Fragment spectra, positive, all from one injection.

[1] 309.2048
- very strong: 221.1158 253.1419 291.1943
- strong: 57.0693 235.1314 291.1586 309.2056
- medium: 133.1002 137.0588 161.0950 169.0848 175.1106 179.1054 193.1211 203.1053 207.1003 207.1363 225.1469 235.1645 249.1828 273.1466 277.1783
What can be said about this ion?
Composition C18H29O4+; not identified further. Confidence 0.98. Observed at 8.8 min.

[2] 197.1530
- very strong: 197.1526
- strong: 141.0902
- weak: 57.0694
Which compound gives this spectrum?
C12H21O2+; most likely C12H20O2 as [M+H]+. No structure assigned. Confidence 0.96. Observed at 8.8 min.
Possible structures for C12H20O2 [M+H]+ (probability): 2-tert-butyl-5,5-dimethylcyclohexane-1,3-dione, CC1(C)CC(=O)C(C(C)(C)C)C(=O)C1 0.12; not listed 0.88

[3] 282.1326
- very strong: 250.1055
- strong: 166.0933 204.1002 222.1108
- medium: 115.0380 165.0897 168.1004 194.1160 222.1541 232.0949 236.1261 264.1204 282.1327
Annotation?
C14H20NO5+; most likely C14H19NO5 as [M+H]+. No structure assigned. Confidence 0.94. Observed at 9.0 min.

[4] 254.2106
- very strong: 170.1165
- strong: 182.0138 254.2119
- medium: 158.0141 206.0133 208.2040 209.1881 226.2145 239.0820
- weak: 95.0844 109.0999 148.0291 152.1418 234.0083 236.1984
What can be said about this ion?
Composition C15H28NO2+; not identified further. Confidence 0.96. Observed at 9.0 min.

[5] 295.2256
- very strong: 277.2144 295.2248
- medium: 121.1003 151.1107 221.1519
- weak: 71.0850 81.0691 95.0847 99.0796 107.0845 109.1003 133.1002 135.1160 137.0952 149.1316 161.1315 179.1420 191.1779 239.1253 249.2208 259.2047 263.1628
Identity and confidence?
C18H31O3+; most likely C18H30O3 as [M+H]+. No structure assigned. Confidence 0.99. Observed at 9.0 min.

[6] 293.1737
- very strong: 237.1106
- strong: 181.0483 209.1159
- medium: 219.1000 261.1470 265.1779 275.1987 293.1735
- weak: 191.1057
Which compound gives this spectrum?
Composition C17H25O4+; not identified further. Confidence 0.99. Observed at 9.0 min.

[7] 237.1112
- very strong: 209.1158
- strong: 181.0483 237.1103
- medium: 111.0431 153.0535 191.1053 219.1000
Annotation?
Composition C13H17O4+; not identified further. Confidence 0.99. Observed at 9.1 min.

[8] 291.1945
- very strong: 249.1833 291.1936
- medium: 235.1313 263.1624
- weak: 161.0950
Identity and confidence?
Composition C18H27O3+; not identified further. Confidence 1.00. Observed at 9.1 min.

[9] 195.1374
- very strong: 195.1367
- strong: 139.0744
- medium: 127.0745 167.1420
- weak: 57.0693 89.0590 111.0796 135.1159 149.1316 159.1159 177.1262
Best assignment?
Composition C12H19O2+; not identified further. Confidence 1.00. Observed at 9.2 min.

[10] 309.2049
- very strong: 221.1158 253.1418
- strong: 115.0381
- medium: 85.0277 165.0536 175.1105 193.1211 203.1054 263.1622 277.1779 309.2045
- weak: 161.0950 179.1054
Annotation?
Composition C18H29O4+; not identified further. Confidence 0.97. Observed at 9.4 min.

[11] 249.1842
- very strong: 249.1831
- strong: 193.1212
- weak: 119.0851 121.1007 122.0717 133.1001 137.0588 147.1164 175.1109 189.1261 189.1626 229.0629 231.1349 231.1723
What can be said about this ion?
Composition C16H25O2+; not identified further. Confidence 0.99. Observed at 9.4 min.

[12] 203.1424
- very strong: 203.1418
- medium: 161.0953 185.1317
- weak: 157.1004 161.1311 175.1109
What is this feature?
Composition C14H19O+; not identified further. Confidence 1.00. Observed at 9.4 min.

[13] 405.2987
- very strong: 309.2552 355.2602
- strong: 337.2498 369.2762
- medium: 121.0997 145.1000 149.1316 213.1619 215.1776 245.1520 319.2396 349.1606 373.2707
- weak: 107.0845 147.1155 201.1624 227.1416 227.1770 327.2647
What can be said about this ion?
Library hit: methyl (3alpha)-3-hydroxy-12-oxocholan-24-oate; C25H40O4; [M+H]+; C12CC(=O)C3(C)C(C(C)CCC(=O)OC)CCC3C1CCC1CC(O)CCC12C. Compound class: Lipids and lipid-like molecules / Steroids and steroid derivatives. Observed at 9.5 min.

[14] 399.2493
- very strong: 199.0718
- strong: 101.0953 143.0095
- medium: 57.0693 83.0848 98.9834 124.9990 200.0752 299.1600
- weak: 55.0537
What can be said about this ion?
Tri(butoxyethyl)phosphate, C18H39O7P, [M+H]+, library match (level 2). SMILES CCCCOCCOP(=O)(OCCOCCCC)OCCOCCCC. Belongs to Organic acids and derivatives / Organic phosphoric acids and derivatives. Observed at 9.6 min.

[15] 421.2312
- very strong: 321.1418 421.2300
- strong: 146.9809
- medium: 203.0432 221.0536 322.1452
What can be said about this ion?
C18H39NaO7P+; most likely C18H39O7P as [M+Na]+. No structure assigned. Likely class: Organic phosphoric acids and derivatives. Confidence 1.00. Observed at 9.6 min.
Possible structures for C18H39O7P [M+Na]+ (probability): Tri(butoxyethyl)phosphate, CCCCOCCOP(=O)(OCCOCCCC)OCCOCCCC 0.17; not listed 0.83

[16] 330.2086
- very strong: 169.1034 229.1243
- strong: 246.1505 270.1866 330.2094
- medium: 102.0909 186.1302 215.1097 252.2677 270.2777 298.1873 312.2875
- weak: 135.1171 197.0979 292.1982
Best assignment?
C17H32NO3S+; most likely C17H31NO3S as [M+H]+. No structure assigned. Likely class: Carboxylic acids and derivatives. Confidence 0.91. Observed at 9.7 min.

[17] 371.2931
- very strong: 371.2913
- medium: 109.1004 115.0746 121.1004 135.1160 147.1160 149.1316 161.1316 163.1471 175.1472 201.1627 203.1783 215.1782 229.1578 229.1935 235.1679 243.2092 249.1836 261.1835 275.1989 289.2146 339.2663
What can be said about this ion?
Composition C25H39O2+; not identified further. Likely class: Steroids and steroid derivatives. Confidence 1.00. Observed at 9.8 min.

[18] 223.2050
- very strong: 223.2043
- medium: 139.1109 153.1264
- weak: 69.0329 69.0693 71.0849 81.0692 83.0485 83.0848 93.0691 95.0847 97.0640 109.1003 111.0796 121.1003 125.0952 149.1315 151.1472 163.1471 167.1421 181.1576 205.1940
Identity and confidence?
C15H27O+; most likely C15H26O as [M+H]+. No structure assigned. Confidence 0.99. Observed at 9.9 min.

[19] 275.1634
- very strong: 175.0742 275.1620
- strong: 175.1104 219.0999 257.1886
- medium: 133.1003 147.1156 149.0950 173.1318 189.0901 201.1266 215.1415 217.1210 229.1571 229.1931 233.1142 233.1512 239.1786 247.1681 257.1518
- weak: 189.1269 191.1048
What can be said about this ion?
Composition C17H23O3+; not identified further. Confidence 0.99. Observed at 10.0 min.

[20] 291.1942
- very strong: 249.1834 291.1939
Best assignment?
Composition C18H27O3+; not identified further. Confidence 0.98. Observed at 10.1 min.

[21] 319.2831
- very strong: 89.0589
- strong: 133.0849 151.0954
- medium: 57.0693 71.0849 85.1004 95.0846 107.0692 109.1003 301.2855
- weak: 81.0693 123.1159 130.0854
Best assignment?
C18H38O4, seen as [M+H]+. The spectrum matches Triethylene Glycol Monododecyl Ether, CCCCCCCCCCCCOCCOCCOCCO (MSI level 2). Chain isomers are possible. Observed at 10.2 min.

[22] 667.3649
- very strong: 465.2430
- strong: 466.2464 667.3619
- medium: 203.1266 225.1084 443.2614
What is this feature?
C33H56NaO12+; most likely C33H56O12 as [M+Na]+. No structure assigned. Likely class: Glycerolipids. Confidence 0.99. Observed at 10.3 min.
Possible structures for C33H56O12 [M+Na]+ (probability): COC(=O)CCCCCCCC(=O)OCC(COC(=O)CCCCCCCC(=O)OC)OC(=O)CCCCCCCC(=O)OC (in silico) 0.20; not listed 0.80

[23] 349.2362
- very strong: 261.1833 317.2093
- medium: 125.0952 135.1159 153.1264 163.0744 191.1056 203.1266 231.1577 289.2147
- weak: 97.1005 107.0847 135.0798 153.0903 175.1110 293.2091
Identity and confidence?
C21H33O4+; most likely C21H32O4 as [M+H]+. No structure assigned. Confidence 0.89. Observed at 10.6 min.

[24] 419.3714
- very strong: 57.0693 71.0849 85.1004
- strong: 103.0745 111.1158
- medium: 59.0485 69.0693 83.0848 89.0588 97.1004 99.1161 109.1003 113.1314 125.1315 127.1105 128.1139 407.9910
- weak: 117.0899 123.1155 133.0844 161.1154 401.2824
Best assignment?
C24H51O5+; most likely C24H50O5 as [M+H]+. No structure assigned. Confidence 0.92. Observed at 10.9 min.
Possible structures for C24H50O5 [M+H]+ (probability): CCCCCCCCCCCCOCC(C)OCC(C)OCC(C)OCC(C)O 0.09; CCCCCCCCCCCCCOCC(C)OCC(C)OCC(C)OCCO (in silico) 0.03; not listed 0.88

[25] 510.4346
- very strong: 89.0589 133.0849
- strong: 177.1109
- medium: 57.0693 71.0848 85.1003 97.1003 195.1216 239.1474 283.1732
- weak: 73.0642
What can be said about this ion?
C27H60NO7+; most likely C27H56O7 as [M+NH4]+. No structure assigned. Likely class: Organooxygen compounds. Confidence 0.97. Observed at 10.9 min.
Possible structures for C27H56O7 [M+NH4]+ (probability): CCCCCCCCCCCCCCCOCCOCCOCCOCCOCCOCCO 0.50; not listed 0.50

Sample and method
Source given for the study: environmental samples
Instrument: LTQ Orbitrap Elite
Sample: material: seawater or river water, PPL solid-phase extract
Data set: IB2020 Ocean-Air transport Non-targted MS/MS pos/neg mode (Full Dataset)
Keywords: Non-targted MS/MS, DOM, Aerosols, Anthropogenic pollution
